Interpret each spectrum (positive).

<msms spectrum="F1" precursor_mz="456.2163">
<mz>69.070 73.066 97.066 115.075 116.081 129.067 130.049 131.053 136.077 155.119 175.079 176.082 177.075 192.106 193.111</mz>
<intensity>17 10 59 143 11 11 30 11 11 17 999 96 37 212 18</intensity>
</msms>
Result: Unassigned. It comes off at 134 s.

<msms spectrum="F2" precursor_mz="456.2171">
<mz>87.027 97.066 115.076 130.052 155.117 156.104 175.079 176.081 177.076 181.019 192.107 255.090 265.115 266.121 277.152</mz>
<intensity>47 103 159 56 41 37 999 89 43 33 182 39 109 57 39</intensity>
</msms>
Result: Not annotated. It comes off at 136 s.

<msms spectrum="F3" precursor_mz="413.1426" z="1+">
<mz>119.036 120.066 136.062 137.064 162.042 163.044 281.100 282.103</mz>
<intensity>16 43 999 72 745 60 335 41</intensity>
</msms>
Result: [M+H]+, C15H20N6O8, CC(O)C(NC(=O)Nc1ncnc2c1ncn2C1OC(CO)C(O)C1O)C(=O)O, N6-Threonylcarbamoyladenosine [level 2]. It comes off at 140 s.
Assigned peaks: 119.036 C5H3N4+; 120.066 C4H10NO3+ from *NC(C(=O)O)C(C)O; 136.062 C5H6N5+ protonated adenine; 162.042 C6H4N5O+; 281.100 C10H13N6O4+ from *n1cnc2c(NC(=O)NC(C(=O)O)C(C)O)ncnc21

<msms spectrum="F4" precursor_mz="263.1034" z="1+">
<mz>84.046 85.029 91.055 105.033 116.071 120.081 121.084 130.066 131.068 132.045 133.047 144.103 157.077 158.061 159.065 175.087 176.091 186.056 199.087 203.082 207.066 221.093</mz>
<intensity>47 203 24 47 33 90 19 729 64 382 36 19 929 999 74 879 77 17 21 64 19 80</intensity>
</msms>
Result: Likely formula C13H14N2O4 ([M+H]+, ion C13H15N2O4+). It comes off at 142 s.
Assigned peaks: 84.046 C4H6NO+ loss of C9H9NO3; 85.029 C4H5O2+ loss of C9H10N2O2; 105.033 C7H5O+ loss of C6H10N2O3; 120.081 C8H10N+ loss of C5H5NO4; 130.066 C9H8N+ loss of C4H7NO4; 132.045 C8H6NO+ loss of C5H9NO3; 157.077 C10H9N2+ loss of C3H6O4; 158.061 C10H8NO+ loss of C3H7NO3; 175.087 C10H11N2O+ loss of C3H4O3; 203.082 C11H11N2O2+ loss of C2H4O2; 221.093 C11H13N2O3+ loss of C2H2O
Possible structures for C13H14N2O4 [M+H]+ (probability): 2-acetamido-3-(2-oxo-1,3-dihydroindol-3-yl)propanoic acid, CC(=O)NC(CC1C(=O)Nc2ccccc21)C(=O)O (0.30); CC(=O)N1C(C(=O)O)CC2(O)c3ccccc3NC12 (0.15); other (0.55)

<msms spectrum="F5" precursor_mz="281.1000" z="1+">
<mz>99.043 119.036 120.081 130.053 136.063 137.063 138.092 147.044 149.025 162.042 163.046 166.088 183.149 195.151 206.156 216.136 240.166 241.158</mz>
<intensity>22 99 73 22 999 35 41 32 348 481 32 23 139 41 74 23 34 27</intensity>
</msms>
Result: Likely formula C10H12N6O4 ([M+H]+, ion C10H13N6O4+). It comes off at 142 s.
Assigned peaks: 119.036 C5H3N4+ loss of C5H10N2O4; 136.063 C5H6N5+ loss of C5H7NO4; 162.042 C6H4N5O+ loss of C4H9NO3

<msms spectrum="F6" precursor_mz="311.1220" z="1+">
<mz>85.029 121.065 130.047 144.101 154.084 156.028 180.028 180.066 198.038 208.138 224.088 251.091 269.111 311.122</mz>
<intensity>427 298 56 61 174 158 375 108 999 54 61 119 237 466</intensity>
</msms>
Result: Likely formula C12H20N2O6 ([M+Na]+, ion C12H20N2NaO6+). Likely class: Carboxylic acids and derivatives. This ion alone may not settle the call. It comes off at 146 s.
Assigned peaks: 85.029 C4H5O2+; 121.065 C8H9O+ loss of C4H11N2NaO5; 130.047 C3H9NNaO3+ loss of C9H11NO3; 154.084 C6H13NNaO2+ loss of C6H7NO4; 180.028 C6H7NNaO4+ loss of C6H13NO2; 180.066 C9H10NO3+ loss of C3H10NNaO3; 198.038 C6H9NNaO5+ loss of C6H11NO; 251.091 C11H16NaO5+ loss of CH4N2O; 269.111 C10H18N2NaO5+ loss of C2H2O; 311.122 precursor

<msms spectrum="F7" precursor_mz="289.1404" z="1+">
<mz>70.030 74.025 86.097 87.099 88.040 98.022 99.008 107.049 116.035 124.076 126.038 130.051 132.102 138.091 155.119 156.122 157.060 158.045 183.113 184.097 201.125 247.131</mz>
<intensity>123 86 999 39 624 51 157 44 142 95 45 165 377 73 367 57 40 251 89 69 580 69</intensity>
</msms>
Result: Likely formula C12H20N2O6 ([M+H]+, ion C12H21N2O6+). Likely class: Carboxylic acids and derivatives. It comes off at 148 s.
Assigned peaks: 70.030 C3H4NO+; 86.097 C5H12N+; 88.040 C3H6NO2+; 99.008 C4H3O3+ loss of C8H18N2O3; 107.049 C7H7O+ loss of C5H14N2O5; 116.035 C4H6NO3+ loss of C8H15NO3; 124.076 C7H10NO+ loss of C5H11NO5; 130.051 C5H8NO3+ loss of C7H13NO3; 132.102 C6H14NO2+ loss of C6H7NO4; 138.091 C8H12NO+ loss of C4H9NO5; 155.119 C8H15N2O+ loss of C4H6O5; 158.045 C6H8NO4+ loss of C6H13NO2; 183.113 C9H15N2O2+ loss of C3H6O4; 184.097 C9H14NO3+ loss of C3H7NO3; 201.125 C9H17N2O3+ loss of C3H4O3; 247.131 C10H19N2O5+ loss of C2H2O

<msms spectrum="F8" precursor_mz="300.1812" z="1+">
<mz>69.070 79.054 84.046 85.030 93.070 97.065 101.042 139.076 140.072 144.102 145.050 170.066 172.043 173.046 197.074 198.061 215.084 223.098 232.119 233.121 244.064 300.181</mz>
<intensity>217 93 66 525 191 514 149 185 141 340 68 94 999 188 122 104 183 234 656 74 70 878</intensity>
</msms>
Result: Level 3: CAR 8:2;O | C15H25NO5 | [M+H]+. It comes off at 149 s.
Assigned peaks: 69.070 C5H9+; 79.054 C6H7+; 85.030 C4H5O2+; 93.070 C7H9+; 97.065 C6H9O+; 139.076 C8H11O2+ loss of C7H15NO3; 140.072 C7H10NO2+ loss of C8H16O3; 144.102 C7H14NO2+ loss of C8H12O3; 145.050 C6H9O4+ loss of C9H17NO; 223.098 C12H15O4+ loss of C3H11NO; 232.119 C10H18NO5+ loss of C5H8; 300.181 precursor

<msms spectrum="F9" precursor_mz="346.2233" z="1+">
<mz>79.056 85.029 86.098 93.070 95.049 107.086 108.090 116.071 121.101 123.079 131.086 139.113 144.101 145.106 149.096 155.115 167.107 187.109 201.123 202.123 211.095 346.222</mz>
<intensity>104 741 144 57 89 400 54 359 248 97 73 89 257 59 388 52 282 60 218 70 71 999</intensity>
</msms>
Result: Likely formula C17H31NO6 ([M+H]+, ion C17H32NO6+). It comes off at 152 s.
Assigned peaks: 85.029 C4H5O2+; 93.070 C7H9+; 95.049 C6H7O+; 107.086 C8H11+; 116.071 C5H10NO2+; 121.101 C9H13+; 131.086 C10H11+; 139.113 C9H15O+; 149.096 C10H13O+ loss of C7H19NO5; 167.107 C10H15O2+ loss of C7H17NO4; 346.222 precursor

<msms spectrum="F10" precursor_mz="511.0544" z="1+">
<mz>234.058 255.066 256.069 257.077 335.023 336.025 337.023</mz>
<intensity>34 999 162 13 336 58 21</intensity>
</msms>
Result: Likely formula C21H18O13S ([M+H]+, ion C21H19O13S+). It comes off at 154 s.
Assigned peaks: 255.066 C15H11O4+; 335.023 C15H11O7S+ loss of C6H8O6
Possible structures for C21H18O13S [M+H]+ (probability): Daidzein 7-glucuronide-4'-sulfate, O=C(O)C1OC(Oc2ccc3c(=O)c(-c4ccc(OS(=O)(=O)O)cc4)coc3c2)C(O)C(O)C1O (0.23); Daidzein 4'-glucuronide-7-sulfate, O=C(O)C1OC(Oc2ccc(-c3coc4cc(OS(=O)(=O)O)ccc4c3=O)cc2)C(O)C(O)C1O (0.06); other (0.71)

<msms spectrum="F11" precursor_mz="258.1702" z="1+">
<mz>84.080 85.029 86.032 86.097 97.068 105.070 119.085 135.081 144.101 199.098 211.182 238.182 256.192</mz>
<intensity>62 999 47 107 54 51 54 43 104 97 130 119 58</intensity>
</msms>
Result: acylcarnitine; CAR 6:1; C13H23NO4; [M+H]+. It comes off at 155 s.
Assigned peaks: 85.029 C4H5O2+ loss of C9H19NO2; 86.097 C5H12N+ loss of C8H12O4; 105.070 C8H9+ loss of C5H15NO4; 119.085 C9H11+ loss of C4H13NO4; 135.081 C9H11O+ loss of C4H13NO3

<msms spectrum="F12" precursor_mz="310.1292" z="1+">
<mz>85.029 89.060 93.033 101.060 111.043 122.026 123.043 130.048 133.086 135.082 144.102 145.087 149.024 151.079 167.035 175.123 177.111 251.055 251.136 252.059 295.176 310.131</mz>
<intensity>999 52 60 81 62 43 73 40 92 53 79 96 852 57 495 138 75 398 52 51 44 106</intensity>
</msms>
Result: The ion is C15H20NO6+. It comes off at 156 s.
Assigned peaks: 85.029 C4H5O2+; 89.060 C4H9O2+; 101.060 C5H9O2+; 133.086 C6H13O3+ loss of C9H7NO3; 135.082 C9H11O+ loss of C6H9NO5; 144.102 C7H14NO2+ loss of C8H6O4; 145.087 C7H13O3+ loss of C8H7NO3; 149.024 C8H5O3+ loss of C7H15NO3; 167.035 C8H7O4+ loss of C7H13NO2; 251.055 C12H11O6+ loss of C3H9N; 310.131 precursor

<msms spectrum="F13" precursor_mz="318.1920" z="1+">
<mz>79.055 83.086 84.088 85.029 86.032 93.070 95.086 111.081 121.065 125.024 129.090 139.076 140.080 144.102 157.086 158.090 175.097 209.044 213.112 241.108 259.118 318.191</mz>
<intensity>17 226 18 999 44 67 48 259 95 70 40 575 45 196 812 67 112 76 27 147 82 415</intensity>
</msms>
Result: Lipid: CAR 8:1;O2 (C15H27NO6, [M+H]+). It comes off at 158 s.
Assigned peaks: 83.086 C6H11+; 85.029 C4H5O2+; 93.070 C7H9+; 95.086 C7H11+; 111.081 C7H11O+; 121.065 C8H9O+ loss of C7H19NO5; 125.024 C6H5O3+ loss of C9H23NO3; 139.076 C8H11O2+ loss of C7H17NO4; 144.102 C7H14NO2+ loss of C8H14O4; 157.086 C8H13O3+ loss of C7H15NO3; 175.097 C8H15O4+ loss of C7H13NO2; 241.108 C12H17O5+ loss of C3H11NO; 259.118 C12H19O6+ loss of C3H9N; 318.191 precursor

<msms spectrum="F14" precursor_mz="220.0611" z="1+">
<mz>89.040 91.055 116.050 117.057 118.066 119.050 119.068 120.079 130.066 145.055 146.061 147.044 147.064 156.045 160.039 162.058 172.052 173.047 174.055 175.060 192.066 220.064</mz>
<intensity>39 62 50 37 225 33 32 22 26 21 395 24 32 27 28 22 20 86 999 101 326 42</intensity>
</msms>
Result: Likely formula C11H9NO4 ([M+H]+, ion C11H10NO4+). It comes off at 158 s.
Assigned peaks: 91.055 C7H7+ loss of C4H3NO4; 116.050 C8H6N+ loss of C3H4O4; 118.066 C8H8N+ loss of C3H2O4; 146.061 C9H8NO+ loss of C2H2O3; 174.055 C10H8NO2+ loss of CH2O2; 192.066 C10H10NO3+ loss of CO
Possible structures for C11H9NO4 [M+H]+ (probability): 4-hydroxy-8-methoxyquinoline-2-carboxylic acid, COc1cccc2c(O)cc(C(=O)O)nc12 (0.40); 2-(8-hydroxy-4-oxo-1H-quinolin-2-yl)acetic acid, O=C(O)Cc1cc(=O)c2cccc(O)c2[nH]1 (0.04); other (0.56)

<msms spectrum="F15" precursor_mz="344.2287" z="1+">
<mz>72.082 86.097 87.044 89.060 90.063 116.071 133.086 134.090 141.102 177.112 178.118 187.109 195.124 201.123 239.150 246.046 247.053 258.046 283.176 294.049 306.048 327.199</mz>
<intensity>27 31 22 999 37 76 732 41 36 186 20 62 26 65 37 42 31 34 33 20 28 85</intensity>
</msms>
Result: C14H30O8, seen as [M+NH4]+; assigned to heptaethylene glycol, OCCOCCOCCOCCOCCOCCOCCO. It comes off at 159 s.
Assigned peaks: 89.060 C4H9O2+ from *CCOCCO; 133.086 C6H13O3+ from *CCOCCOCCO; 177.112 C8H17O4+ from *CCOCCOCCOCCO
Possible structures for C14H30O8 [M+NH4]+ (probability): heptaethylene glycol, OCCOCCOCCOCCOCCOCCOCCO (0.93); other (0.07)

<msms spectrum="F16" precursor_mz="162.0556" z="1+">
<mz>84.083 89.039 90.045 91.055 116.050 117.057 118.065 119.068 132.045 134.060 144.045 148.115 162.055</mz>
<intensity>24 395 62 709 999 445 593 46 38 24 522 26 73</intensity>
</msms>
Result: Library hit: Indole-3-carboxylic acid; C9H7NO2; [M+H]+; O=C(O)c1c[nH]c2ccccc12. It comes off at 163 s.
Assigned peaks: 89.039 C7H5+ loss of C2H3NO2; 91.055 C7H7+ loss of C2HNO2; 116.050 C8H6N+ loss of CH2O2; 117.057 C8H7N+•; 118.065 C8H8N+ loss of CO2; 144.045 C9H6NO+ loss of H2O; 162.055 precursor

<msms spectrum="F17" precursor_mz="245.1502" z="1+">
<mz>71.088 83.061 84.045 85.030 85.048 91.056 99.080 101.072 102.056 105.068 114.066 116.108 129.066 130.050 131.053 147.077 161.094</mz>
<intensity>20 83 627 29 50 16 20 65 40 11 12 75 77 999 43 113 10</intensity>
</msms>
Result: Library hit: CCCCCC(=O)NC(CCC(N)=O)C(=O)O; C11H20N2O4; [M+H]+. It comes off at 164 s.
Assigned peaks: 83.061 C4H7N2+ loss of C7H14O4; 84.045 C4H6NO+ loss of C7H15NO3; 101.072 C4H9N2O+ loss of C7H12O3; 102.056 C4H8NO2+ loss of C7H13NO2; 116.108 C6H14NO+ from *NC(=O)CCCCC; 129.066 C5H9N2O2+ loss of C6H12O2; 130.050 C5H8NO3+ from *C(CCC(N)=O)C(=O)O; 147.077 C5H11N2O3+ from *NC(CCC(N)=O)C(=O)O

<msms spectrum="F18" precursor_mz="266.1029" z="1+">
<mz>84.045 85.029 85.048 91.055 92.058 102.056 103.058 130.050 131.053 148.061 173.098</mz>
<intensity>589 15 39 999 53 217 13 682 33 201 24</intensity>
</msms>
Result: Putatively N-Phenylacetylglutamic acid (C13H15NO5, [M+H]+): O=C(O)CCC(NC(=O)Cc1ccccc1)C(=O)O. It comes off at 166 s.
Assigned peaks: 84.045 C4H6NO+ loss of C9H10O4; 85.029 C4H5O2+ loss of C9H11NO3; 91.055 C7H7+ benzyl/tropylium; 102.056 C4H8NO2+ loss of C9H8O3; 130.050 C5H8NO3+ loss of C8H8O2; 148.061 C5H10NO4+ from *NC(CCC(=O)O)C(=O)O

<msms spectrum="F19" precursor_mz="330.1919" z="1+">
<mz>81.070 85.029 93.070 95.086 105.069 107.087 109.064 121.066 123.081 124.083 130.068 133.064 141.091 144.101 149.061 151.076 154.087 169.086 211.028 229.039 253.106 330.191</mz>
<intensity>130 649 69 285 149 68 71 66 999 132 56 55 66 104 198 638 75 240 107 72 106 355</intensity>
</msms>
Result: [M+H]+ of CAR 9:2;O2, C16H27NO6 (rule-based lipid annotation). It comes off at 166 s.
Assigned peaks: 81.070 C6H9+; 85.029 C4H5O2+; 93.070 C7H9+; 95.086 C7H11+; 123.081 C8H11O+; 133.064 C9H9O+ loss of C7H19NO5; 141.091 C8H13O2+ loss of C8H15NO4; 144.101 C7H14NO2+ loss of C9H14O4; 149.061 C9H9O2+ loss of C7H19NO4; 151.076 C9H11O2+ loss of C7H17NO4; 154.087 C8H12NO2+ loss of C8H16O4; 169.086 C9H13O3+ loss of C7H15NO3; 330.191 precursor

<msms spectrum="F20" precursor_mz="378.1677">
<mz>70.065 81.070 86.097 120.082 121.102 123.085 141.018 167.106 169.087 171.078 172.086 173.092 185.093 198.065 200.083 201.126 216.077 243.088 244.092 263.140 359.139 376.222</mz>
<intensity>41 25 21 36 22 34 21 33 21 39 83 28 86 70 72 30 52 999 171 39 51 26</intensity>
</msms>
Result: No confident match or formula. It comes off at 168 s.

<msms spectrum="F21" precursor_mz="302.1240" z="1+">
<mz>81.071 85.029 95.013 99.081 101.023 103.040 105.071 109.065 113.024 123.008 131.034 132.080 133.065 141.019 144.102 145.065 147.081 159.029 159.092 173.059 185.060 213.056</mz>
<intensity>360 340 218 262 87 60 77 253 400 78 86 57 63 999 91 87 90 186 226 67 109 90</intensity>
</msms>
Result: The ion is C13H20NO7+. It comes off at 169 s.
Assigned peaks: 81.071 C6H9+; 85.029 C4H5O2+; 95.013 C5H3O2+; 99.081 C6H11O+; 101.023 C4H5O3+; 103.040 C4H7O3+ loss of C9H13NO4; 105.071 C8H9+ loss of C5H11NO7; 109.065 C7H9O+ loss of C6H11NO6; 113.024 C5H5O3+ loss of C8H15NO4; 131.034 C5H7O4+ loss of C8H13NO3; 133.065 C9H9O+ loss of C4H11NO6; 141.019 C6H5O4+ loss of C7H15NO3; 145.065 C10H9O+ loss of C3H11NO6; 147.081 C10H11O+ loss of C3H9NO6; 159.029 C6H7O5+ loss of C7H13NO2; 173.059 C11H9O2+ loss of C2H11NO5; 185.060 C12H9O2+ loss of CH11NO5; 213.056 C13H9O3+ loss of H11NO4

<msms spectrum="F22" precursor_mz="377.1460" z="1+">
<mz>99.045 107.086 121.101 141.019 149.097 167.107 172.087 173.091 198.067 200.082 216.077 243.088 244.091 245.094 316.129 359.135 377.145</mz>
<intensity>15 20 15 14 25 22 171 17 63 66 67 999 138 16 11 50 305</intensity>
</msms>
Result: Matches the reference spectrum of Riboflavin. Formula C17H20N4O6, ion [M+H]+, structure C(O)(Cn1c2nc(=O)[nH]c(=O)c-2nc2cc(C)c(C)cc21)C(O)C(O)CO. It comes off at 169 s.
Assigned peaks: 99.045 C5H7O2+; 172.087 C10H10N3+; 198.067 C11H8N3O+ loss of C6H13NO5; 200.082 C11H10N3O+ loss of C6H11NO5; 316.129 C16H18N3O4+ loss of CH3NO2; 377.145 precursor

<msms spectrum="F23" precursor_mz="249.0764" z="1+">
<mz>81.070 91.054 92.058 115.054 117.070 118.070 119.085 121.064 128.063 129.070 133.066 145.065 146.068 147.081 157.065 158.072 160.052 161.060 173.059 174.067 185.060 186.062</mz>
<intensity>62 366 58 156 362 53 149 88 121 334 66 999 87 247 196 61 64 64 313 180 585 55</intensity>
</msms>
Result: Likely formula C13H12O5 ([M+H]+, ion C13H13O5+). It comes off at 170 s.
Assigned peaks: 81.070 C6H9+ loss of C7H4O5; 91.054 C7H7+ loss of C6H6O5; 115.054 C9H7+ loss of C4H6O5; 117.070 C9H9+ loss of C4H4O5; 119.085 C9H11+ loss of C4H2O5; 128.063 C10H8+•; 129.070 C10H9+ loss of C3H4O5; 133.066 C9H9O+ loss of C4H4O4; 145.065 C10H9O+ loss of C3H4O4; 147.081 C10H11O+ loss of C3H2O4; 157.065 C11H9O+ loss of C2H4O4; 161.060 C10H9O2+ loss of C3H4O3; 185.060 C12H9O2+ loss of CH2O2 + H2O

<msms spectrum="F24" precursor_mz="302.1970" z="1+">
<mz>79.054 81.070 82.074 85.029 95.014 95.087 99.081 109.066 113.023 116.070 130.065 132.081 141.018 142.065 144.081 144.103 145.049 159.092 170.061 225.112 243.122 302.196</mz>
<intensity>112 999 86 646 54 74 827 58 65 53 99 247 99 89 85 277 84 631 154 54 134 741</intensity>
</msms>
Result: Level 3: CAR 8:1;O | C15H27NO5 | [M+H]+. It comes off at 170 s.
Assigned peaks: 79.054 C6H7+; 81.070 C6H9+; 85.029 C4H5O2+; 95.087 C7H11+; 99.081 C6H11O+; 109.066 C7H9O+ loss of C8H19NO4; 116.070 C5H10NO2+ loss of C10H18O3; 130.065 C9H8N+ loss of C6H20O5; 132.081 C9H10N+ loss of C6H18O5; 141.018 C6H5O4+ loss of C9H23NO; 144.081 C10H10N+ loss of C5H18O5; 144.103 C7H14NO2+ loss of C8H14O3; 145.049 C6H9O4+ loss of C9H19NO; 225.112 C12H17O4+ loss of C3H11NO; 302.196 precursor

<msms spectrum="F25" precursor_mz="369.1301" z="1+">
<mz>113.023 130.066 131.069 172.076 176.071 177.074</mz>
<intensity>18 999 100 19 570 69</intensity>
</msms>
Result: Likely formula C16H17NO8 ([M+NH4]+, ion C16H21N2O8+). It comes off at 174 s.
Assigned peaks: 130.066 C9H8N+; 176.071 C10H10NO2+ loss of C6H11NO6
Possible structures for C16H17NO8 [M+NH4]+ (probability): O=C(O)Cc1cn(C2OC(C(=O)O)C(O)C(O)C2O)c2ccccc12 (in silico) (0.13); Indolylacetylglucuronide, O=C(Cc1c[nH]c2ccccc12)OC1OC(C(=O)O)C(O)C(O)C1O (0.05); other (0.82)

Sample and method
Organism or sample type: Homo sapiens
Instrument: maXis
Material: urine
Clinical group: pregnant
Treatment: before probiotic supplement
Method: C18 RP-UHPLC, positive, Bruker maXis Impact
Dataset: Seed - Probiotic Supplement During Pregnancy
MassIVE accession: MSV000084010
